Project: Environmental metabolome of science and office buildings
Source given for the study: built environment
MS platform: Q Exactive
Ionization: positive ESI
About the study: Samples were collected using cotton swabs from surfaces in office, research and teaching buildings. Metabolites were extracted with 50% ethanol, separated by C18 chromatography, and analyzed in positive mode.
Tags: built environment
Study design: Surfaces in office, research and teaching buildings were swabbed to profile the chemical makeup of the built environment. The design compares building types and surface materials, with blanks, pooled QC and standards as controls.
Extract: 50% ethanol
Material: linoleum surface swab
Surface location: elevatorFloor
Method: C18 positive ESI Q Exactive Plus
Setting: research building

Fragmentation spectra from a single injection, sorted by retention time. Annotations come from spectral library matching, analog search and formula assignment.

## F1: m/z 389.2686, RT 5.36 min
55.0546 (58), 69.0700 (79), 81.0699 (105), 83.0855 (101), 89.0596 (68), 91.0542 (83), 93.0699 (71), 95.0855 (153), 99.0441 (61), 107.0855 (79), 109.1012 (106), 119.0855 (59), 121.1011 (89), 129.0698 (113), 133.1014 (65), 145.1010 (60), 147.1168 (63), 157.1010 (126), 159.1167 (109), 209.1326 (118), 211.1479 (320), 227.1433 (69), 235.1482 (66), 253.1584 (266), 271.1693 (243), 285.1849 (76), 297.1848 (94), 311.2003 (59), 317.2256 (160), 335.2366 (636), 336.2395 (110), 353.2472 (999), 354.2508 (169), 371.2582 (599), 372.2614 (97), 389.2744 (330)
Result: The ion is C24H37O4+. Likely class: Steroids and steroid derivatives.
Assigned peaks: 371.2582 C24H35O3+; 353.2472 C24H33O2+; 335.2366 C24H31O+; 317.2256 C24H29+; 311.2003 C21H27O2+; 285.1849 C19H25O2+; 271.1693 C18H23O2+; 227.1433 C16H19O+; 211.1479 C16H19+; 209.1326 C16H17+; 159.1167 C12H15+; 157.1010 C12H13+; 147.1168 C11H15+; 145.1010 C11H13+; 129.0698 C10H9+; 121.1011 C9H13+; 119.0855 C9H11+; 109.1012 C8H13+; 107.0855 C8H11+; 99.0441 C5H7O2+; 95.0855 C7H11+; 93.0699 C7H9+; 91.0542 C7H7+; 83.0855 C6H11+; 81.0699 C6H9+; 69.0700 C5H9+; 55.0546 C4H7+

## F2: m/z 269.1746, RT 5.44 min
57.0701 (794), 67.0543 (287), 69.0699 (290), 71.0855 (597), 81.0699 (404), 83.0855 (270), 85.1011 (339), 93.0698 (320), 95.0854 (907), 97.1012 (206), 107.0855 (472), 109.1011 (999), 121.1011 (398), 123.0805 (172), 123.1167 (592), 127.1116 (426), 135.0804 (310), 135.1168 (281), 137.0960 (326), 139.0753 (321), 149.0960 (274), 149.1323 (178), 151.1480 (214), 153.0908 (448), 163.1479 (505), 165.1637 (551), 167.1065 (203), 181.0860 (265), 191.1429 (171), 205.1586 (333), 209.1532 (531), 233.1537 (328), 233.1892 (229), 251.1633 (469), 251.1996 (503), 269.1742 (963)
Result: The ion is C15H25O4+.
Assigned peaks: 269.1742 C15H25O4+ precursor; 251.1633 C15H23O3+; 233.1537 C15H21O2+; 209.1532 C13H21O2+; 205.1586 C14H21O+; 191.1429 C13H19O+; 181.0860 C10H13O3+; 167.1065 C10H15O2+; 165.1637 C12H21+; 163.1479 C12H19+; 153.0908 C9H13O2+; 151.1480 C11H19+; 149.1323 C11H17+; 149.0960 C10H13O+; 139.0753 C8H11O2+; 137.0960 C9H13O+; 135.1168 C10H15+; 135.0804 C9H11O+; 127.1116 C8H15O+; 123.1167 C9H15+; 123.0805 C8H11O+; 121.1011 C9H13+; 109.1011 C8H13+; 107.0855 C8H11+; 97.1012 C7H13+; 95.0854 C7H11+; 93.0698 C7H9+; 85.1011 C6H13+; 83.0855 C6H11+; 81.0699 C6H9+; 71.0855 C5H11+; 69.0699 C5H9+; 67.0543 C5H7+; 57.0701 C4H9+

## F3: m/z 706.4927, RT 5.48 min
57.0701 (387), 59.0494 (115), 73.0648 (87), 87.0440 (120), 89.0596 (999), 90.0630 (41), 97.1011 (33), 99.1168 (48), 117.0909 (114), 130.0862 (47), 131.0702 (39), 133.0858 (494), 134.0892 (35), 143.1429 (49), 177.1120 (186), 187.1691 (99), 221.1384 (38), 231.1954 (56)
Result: Likely formula C33H68O14 ([M+NH4]+, ion C33H72NO14+). Likely class: Organooxygen compounds.
Ranked candidates for C33H68O14 [M+NH4]+: CCCCCCCOCCOCCOCCOCCOCCOCCOCCOCCOCCOCCOCCOCCOCCO (in silico): 19%; something else: 81%
Assigned peaks: 231.1954 C13H27O3+; 187.1691 C11H23O2+; 177.1120 C8H17O4+; 143.1429 C9H19O+; 117.0909 C6H13O2+; 99.1168 C7H15+; 89.0596 C4H9O2+; 87.0440 C4H7O2+; 73.0648 C4H9O+; 59.0494 C3H7O+; 57.0701 C4H9+

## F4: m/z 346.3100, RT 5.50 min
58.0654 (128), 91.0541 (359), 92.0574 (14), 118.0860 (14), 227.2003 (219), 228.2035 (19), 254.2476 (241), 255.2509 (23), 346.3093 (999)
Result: Likely formula C23H40NO ([M]+, ion C23H40NO+).
Ranked candidates for C23H40NO [M]+: CC(=O)CCCCCCCCCCCC[N+](C)(C)Cc1ccccc1: 49%; something else: 51%
Assigned peaks: 346.3093 C23H40NO+ precursor; 254.2476 C16H32NO+; 91.0541 C7H7+; 58.0654 C3H8N+

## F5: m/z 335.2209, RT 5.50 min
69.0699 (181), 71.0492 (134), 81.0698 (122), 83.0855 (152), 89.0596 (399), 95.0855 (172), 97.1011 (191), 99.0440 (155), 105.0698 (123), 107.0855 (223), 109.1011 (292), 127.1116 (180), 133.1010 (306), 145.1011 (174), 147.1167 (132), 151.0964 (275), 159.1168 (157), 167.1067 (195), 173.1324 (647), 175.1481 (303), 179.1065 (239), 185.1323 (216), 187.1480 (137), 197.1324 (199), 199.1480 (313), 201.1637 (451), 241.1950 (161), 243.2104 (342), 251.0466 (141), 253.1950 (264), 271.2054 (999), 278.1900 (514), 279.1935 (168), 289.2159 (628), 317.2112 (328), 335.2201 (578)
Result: The ion is C20H31O4+.
Assigned peaks: 335.2201 C20H31O4+ precursor; 317.2112 C20H29O3+; 289.2159 C19H29O2+; 271.2054 C19H27O+; 253.1950 C19H25+; 243.2104 C18H27+; 241.1950 C18H25+; 201.1637 C15H21+; 199.1480 C15H19+; 187.1480 C14H19+; 185.1323 C14H17+; 179.1065 C11H15O2+; 175.1481 C13H19+; 173.1324 C13H17+; 167.1067 C10H15O2+; 159.1168 C12H15+; 151.0964 C6H15O4+; 147.1167 C11H15+; 145.1011 C11H13+; 127.1116 C8H15O+; 109.1011 C8H13+; 107.0855 C8H11+; 105.0698 C8H9+; 99.0440 C5H7O2+; 97.1011 C7H13+; 95.0855 C7H11+; 83.0855 C6H11+; 81.0698 C6H9+; 71.0492 C4H7O+; 69.0699 C5H9+

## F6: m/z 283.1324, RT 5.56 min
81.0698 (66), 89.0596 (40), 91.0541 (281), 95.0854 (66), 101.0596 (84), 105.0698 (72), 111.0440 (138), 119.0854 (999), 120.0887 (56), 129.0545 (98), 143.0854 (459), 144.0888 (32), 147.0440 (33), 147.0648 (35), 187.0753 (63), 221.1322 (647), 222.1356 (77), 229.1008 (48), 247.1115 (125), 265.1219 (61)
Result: The ion is C18H19O3+.
Assigned peaks: 265.1219 C18H17O2+; 247.1115 C18H15O+; 229.1008 C18H13+; 221.1322 C17H17+; 187.0753 C12H11O2+; 143.0854 C11H11+; 129.0545 C6H9O3+; 119.0854 C9H11+; 111.0440 C6H7O2+; 105.0698 C8H9+; 101.0596 C5H9O2+; 95.0854 C7H11+; 91.0541 C7H7+; 81.0698 C6H9+

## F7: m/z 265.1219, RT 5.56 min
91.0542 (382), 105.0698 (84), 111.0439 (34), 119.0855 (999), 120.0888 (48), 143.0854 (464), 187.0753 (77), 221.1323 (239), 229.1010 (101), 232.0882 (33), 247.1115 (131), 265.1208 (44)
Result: Ion formula probably C18H17O2+.
Assigned peaks: 265.1208 C18H17O2+ precursor; 247.1115 C18H15O+; 229.1010 C18H13+; 221.1323 C17H17+; 187.0753 C12H11O2+; 143.0854 C11H11+; 119.0855 C9H11+; 105.0698 C8H9+; 91.0542 C7H7+

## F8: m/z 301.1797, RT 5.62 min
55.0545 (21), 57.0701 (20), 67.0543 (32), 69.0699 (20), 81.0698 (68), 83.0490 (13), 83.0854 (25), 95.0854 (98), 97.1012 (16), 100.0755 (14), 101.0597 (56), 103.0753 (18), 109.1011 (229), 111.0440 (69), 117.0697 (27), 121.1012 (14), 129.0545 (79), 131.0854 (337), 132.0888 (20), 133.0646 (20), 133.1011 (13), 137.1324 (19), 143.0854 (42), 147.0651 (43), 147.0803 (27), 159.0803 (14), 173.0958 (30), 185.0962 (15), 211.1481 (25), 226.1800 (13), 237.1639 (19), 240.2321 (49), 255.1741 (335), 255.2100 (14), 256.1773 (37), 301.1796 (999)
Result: The ion is C19H25O3+.
Assigned peaks: 301.1796 C19H25O3+ precursor; 255.1741 C18H23O+; 237.1639 C18H21+; 211.1481 C16H19+; 185.0962 C13H13O+; 173.0958 C12H13O+; 159.0803 C11H11O+; 147.0803 C10H11O+; 143.0854 C11H11+; 137.1324 C10H17+; 133.0646 C9H9O+; 131.0854 C10H11+; 129.0545 C6H9O3+; 121.1012 C9H13+; 117.0697 C9H9+; 111.0440 C6H7O2+; 109.1011 C8H13+; 103.0753 C5H11O2+; 101.0597 C5H9O2+; 97.1012 C7H13+; 95.0854 C7H11+; 83.0854 C6H11+; 81.0698 C6H9+; 69.0699 C5H9+; 67.0543 C5H7+; 57.0701 C4H9+; 55.0545 C4H7+

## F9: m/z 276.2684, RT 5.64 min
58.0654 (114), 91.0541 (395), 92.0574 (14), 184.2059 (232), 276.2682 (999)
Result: The ion is C19H34N+. Likely class: Benzene and substituted derivatives.
Assigned peaks: 276.2682 C19H34N+ precursor; 184.2059 C12H26N+; 91.0541 C7H7+; 58.0654 C3H8N+

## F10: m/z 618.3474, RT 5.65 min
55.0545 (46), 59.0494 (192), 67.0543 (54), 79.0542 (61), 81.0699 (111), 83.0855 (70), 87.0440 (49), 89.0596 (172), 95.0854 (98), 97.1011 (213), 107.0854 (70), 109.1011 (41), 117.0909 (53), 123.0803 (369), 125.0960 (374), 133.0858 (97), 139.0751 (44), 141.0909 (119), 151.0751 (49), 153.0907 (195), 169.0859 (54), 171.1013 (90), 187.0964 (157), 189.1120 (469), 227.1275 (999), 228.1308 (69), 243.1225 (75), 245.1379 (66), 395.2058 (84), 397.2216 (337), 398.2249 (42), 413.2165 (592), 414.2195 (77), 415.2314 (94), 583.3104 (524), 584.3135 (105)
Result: The ion is C30H52NO12+. Another ion of the same compound would help confirm this.
Assigned peaks: 583.3104 C30H47O11+; 415.2314 C21H35O8+; 413.2165 C21H33O8+; 397.2216 C21H33O7+; 395.2058 C21H31O7+; 245.1379 C12H21O5+; 243.1225 C12H19O5+; 227.1275 C12H19O4+; 189.1120 C9H17O4+; 187.0964 C9H15O4+; 171.1013 C9H15O3+; 169.0859 C9H13O3+; 153.0907 C9H13O2+; 151.0751 C9H11O2+; 141.0909 C8H13O2+; 139.0751 C8H11O2+; 125.0960 C8H13O+; 123.0803 C8H11O+; 117.0909 C6H13O2+; 109.1011 C8H13+; 107.0854 C8H11+; 97.1011 C7H13+; 95.0854 C7H11+; 89.0596 C4H9O2+; 87.0440 C4H7O2+; 83.0855 C6H11+; 81.0699 C6H9+; 79.0542 C6H7+; 67.0543 C5H7+; 59.0494 C3H7O+; 55.0545 C4H7+

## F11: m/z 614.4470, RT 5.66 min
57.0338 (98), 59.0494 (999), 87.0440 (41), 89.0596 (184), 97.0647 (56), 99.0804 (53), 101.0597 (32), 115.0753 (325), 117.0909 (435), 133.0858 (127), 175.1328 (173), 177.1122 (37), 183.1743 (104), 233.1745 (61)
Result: Likely formula C30H60O11 ([M+NH4]+, ion C30H64NO11+). Likely class: Organooxygen compounds.
Ranked candidates for C30H60O11 [M+NH4]+: CC(O)COC(C)COC(C)COC(C)COC(C)COC(C)COC(C)COC(C)COC(C)COCC1CO1 (in silico): 16%; CC(CO)OCC(C)OCC(C)OCC(C)OCC(C)OCC(C)OCC(C)OCC(C)OCC(C)OCC1CO1 (in silico): 6%; something else: 78%
Assigned peaks: 233.1745 C12H25O4+; 183.1743 C12H23O+; 175.1328 C9H19O3+; 117.0909 C6H13O2+; 115.0753 C6H11O2+; 99.0804 C6H11O+; 97.0647 C6H9O+; 89.0596 C4H9O2+; 87.0440 C4H7O2+; 59.0494 C3H7O+; 57.0338 C3H5O+

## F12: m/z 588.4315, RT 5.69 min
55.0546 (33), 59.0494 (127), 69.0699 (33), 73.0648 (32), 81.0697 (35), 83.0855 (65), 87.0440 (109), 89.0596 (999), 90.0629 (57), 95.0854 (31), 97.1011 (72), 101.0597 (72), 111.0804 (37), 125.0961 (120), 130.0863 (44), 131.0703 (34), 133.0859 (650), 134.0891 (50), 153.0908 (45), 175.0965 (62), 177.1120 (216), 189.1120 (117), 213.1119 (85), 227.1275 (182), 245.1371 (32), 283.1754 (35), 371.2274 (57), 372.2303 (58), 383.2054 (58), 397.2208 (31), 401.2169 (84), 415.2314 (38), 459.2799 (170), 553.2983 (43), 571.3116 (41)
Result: Likely formula C28H58O11 ([M+NH4]+, ion C28H62NO11+).
Ranked candidates for C28H58O11 [M+NH4]+: CCCCCCCCOCCOCCOCCOCCOCCOCCOCCOCCOCCOCCO: 44%; something else: 56%
Assigned peaks: 459.2799 C20H43O11+; 371.2274 C16H35O9+; 227.1275 C12H19O4+; 213.1119 C11H17O4+; 189.1120 C9H17O4+; 177.1120 C8H17O4+; 175.0965 C8H15O4+; 153.0908 C9H13O2+; 125.0961 C8H13O+; 101.0597 C5H9O2+; 97.1011 C7H13+; 89.0596 C4H9O2+; 87.0440 C4H7O2+; 83.0855 C6H11+; 59.0494 C3H7O+

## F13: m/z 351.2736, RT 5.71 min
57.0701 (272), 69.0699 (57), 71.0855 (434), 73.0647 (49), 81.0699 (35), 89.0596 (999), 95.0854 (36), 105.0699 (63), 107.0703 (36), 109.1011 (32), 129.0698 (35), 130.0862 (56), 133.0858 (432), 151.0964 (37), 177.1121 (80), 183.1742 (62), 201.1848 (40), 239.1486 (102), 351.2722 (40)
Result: Likely formula C18H38O6 ([M+H]+, ion C18H39O6+).
Ranked candidates for C18H38O6 [M+H]+: 3,6,9,12,15-Pentaoxatricosan-1-ol, CCCCCCCCOCCOCCOCCOCCOCCO: 50%; CCCCCC(CC)OCCOCCOCCOCCOCCO: 4%; something else: 46%
Assigned peaks: 351.2722 C18H39O6+ precursor; 239.1486 C10H23O6+; 201.1848 C12H25O2+; 183.1742 C12H23O+; 177.1121 C8H17O4+; 105.0699 C8H9+; 89.0596 C4H9O2+; 73.0647 C4H9O+; 71.0855 C5H11+; 69.0699 C5H9+; 57.0701 C4H9+

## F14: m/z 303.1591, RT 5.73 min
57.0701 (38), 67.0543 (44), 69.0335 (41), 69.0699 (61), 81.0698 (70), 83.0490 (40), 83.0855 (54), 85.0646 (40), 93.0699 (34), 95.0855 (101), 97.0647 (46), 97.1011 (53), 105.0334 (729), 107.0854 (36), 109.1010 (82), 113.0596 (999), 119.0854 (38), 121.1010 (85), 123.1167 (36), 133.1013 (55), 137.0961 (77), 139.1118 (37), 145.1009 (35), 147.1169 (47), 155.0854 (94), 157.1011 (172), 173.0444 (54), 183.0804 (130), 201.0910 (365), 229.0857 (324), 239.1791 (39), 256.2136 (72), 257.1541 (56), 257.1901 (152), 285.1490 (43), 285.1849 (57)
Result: The ion is C18H23O4+.
Assigned peaks: 285.1490 C18H21O3+; 257.1541 C17H21O2+; 229.0857 C14H13O3+; 201.0910 C13H13O2+; 183.0804 C13H11O+; 157.1011 C12H13+; 155.0854 C12H11+; 147.1169 C11H15+; 137.0961 C9H13O+; 121.1010 C9H13+; 113.0596 C6H9O2+; 109.1010 C8H13+; 105.0334 C7H5O+; 97.1011 C7H13+; 97.0647 C6H9O+; 95.0855 C7H11+; 85.0646 C5H9O+; 83.0855 C6H11+; 83.0490 C5H7O+; 81.0698 C6H9+; 69.0699 C5H9+; 69.0335 C4H5O+; 67.0543 C5H7+

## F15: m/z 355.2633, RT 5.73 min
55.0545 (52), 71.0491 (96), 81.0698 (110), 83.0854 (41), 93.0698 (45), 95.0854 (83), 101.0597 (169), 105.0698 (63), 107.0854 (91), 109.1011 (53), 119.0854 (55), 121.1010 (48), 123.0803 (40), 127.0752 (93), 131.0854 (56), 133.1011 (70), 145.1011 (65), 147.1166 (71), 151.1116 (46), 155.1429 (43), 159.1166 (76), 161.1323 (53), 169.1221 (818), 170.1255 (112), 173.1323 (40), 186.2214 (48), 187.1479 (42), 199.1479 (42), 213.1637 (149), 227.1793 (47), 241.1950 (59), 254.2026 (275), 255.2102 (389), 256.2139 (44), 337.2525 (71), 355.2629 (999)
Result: The ion is C24H35O2+. Possibly formed in the source.
Assigned peaks: 355.2629 C24H35O2+ precursor; 337.2525 C24H33O+; 255.2102 C19H27+; 254.2026 C19H26+•; 241.1950 C18H25+; 227.1793 C17H23+; 213.1637 C16H21+; 199.1479 C15H19+; 187.1479 C14H19+; 173.1323 C13H17+; 169.1221 C10H17O2+; 161.1323 C12H17+; 159.1166 C12H15+; 155.1429 C10H19O+; 151.1116 C10H15O+; 147.1166 C11H15+; 145.1011 C11H13+; 131.0854 C10H11+; 127.0752 C7H11O2+; 123.0803 C8H11O+; 121.1010 C9H13+; 119.0854 C9H11+; 109.1011 C8H13+; 107.0854 C8H11+; 105.0698 C8H9+; 101.0597 C5H9O2+; 95.0854 C7H11+; 93.0698 C7H9+; 83.0854 C6H11+; 81.0698 C6H9+; 71.0491 C4H7O+; 55.0545 C4H7+

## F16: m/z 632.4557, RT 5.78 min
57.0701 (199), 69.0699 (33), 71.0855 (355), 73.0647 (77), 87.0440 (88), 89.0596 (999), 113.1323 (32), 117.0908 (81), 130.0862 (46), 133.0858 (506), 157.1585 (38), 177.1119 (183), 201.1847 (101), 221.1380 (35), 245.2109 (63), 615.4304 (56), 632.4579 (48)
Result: Level 3: related to the [M+NH4]+ ion of Polidocanol, CCCCCCCCCCCCOCCOCCOCCOCCOCCOCCOCCOCCOCCO, with +O2 (+31.9898 Da). That gives C30H62O12 ([M+NH4]+). Most simply two more oxygens, position undetermined. The formula is firmer than the structure.
Assigned peaks: 632.4579 C30H66NO12+ precursor; 615.4304 C30H63O12+; 245.2109 C14H29O3+; 221.1380 C10H21O5+; 201.1847 C12H25O2+; 177.1119 C8H17O4+; 117.0908 C6H13O2+; 113.1323 C8H17+; 89.0596 C4H9O2+; 87.0440 C4H7O2+; 73.0647 C4H9O+; 71.0855 C5H11+; 69.0699 C5H9+; 57.0701 C4H9+

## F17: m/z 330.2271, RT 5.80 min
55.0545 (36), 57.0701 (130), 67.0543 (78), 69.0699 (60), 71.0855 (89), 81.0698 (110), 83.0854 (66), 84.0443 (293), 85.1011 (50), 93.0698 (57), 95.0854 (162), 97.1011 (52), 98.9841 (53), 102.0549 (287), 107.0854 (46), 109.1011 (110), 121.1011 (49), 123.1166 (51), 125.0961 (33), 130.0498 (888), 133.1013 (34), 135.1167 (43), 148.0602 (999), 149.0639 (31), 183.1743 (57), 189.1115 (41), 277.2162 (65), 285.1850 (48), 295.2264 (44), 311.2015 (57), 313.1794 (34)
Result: Neutral formula C17H31NO5 ([M+H]+); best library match glutamate dodecanoic acid, SMILES C(CCCCCCCC)CCC(=O)NC(CCC(=O)O)C(=O)O. Chain isomers are possible.
Assigned peaks: 183.1743 C12H23O+; 148.0602 C5H10NO4+; 130.0498 C5H8NO3+; 123.1166 C9H15+; 109.1011 C8H13+; 102.0549 C4H8NO2+; 97.1011 C7H13+; 95.0854 C7H11+; 85.1011 C6H13+; 84.0443 C4H6NO+; 83.0854 C6H11+; 81.0698 C6H9+; 71.0855 C5H11+; 69.0699 C5H9+; 67.0543 C5H7+; 57.0701 C4H9+; 55.0545 C4H7+

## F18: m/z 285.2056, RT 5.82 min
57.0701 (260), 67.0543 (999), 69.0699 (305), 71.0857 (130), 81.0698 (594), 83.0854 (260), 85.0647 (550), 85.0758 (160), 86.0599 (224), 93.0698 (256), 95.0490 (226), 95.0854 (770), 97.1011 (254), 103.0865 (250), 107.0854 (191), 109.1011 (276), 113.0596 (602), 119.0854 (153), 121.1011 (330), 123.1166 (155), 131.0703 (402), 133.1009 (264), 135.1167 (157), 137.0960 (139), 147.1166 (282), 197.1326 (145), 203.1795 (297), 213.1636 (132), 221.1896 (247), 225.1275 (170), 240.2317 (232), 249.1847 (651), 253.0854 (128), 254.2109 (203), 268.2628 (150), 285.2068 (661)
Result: The ion is C16H29O4+.
Assigned peaks: 285.2068 C16H29O4+ precursor; 249.1847 C16H25O2+; 221.1896 C15H25O+; 213.1636 C16H21+; 203.1795 C15H23+; 197.1326 C15H17+; 147.1166 C11H15+; 137.0960 C9H13O+; 135.1167 C10H15+; 131.0703 C6H11O3+; 123.1166 C9H15+; 121.1011 C9H13+; 119.0854 C9H11+; 113.0596 C6H9O2+; 109.1011 C8H13+; 107.0854 C8H11+; 97.1011 C7H13+; 95.0854 C7H11+; 95.0490 C6H7O+; 93.0698 C7H9+; 85.0647 C5H9O+; 83.0854 C6H11+; 81.0698 C6H9+; 71.0857 C5H11+; 69.0699 C5H9+; 67.0543 C5H7+; 57.0701 C4H9+
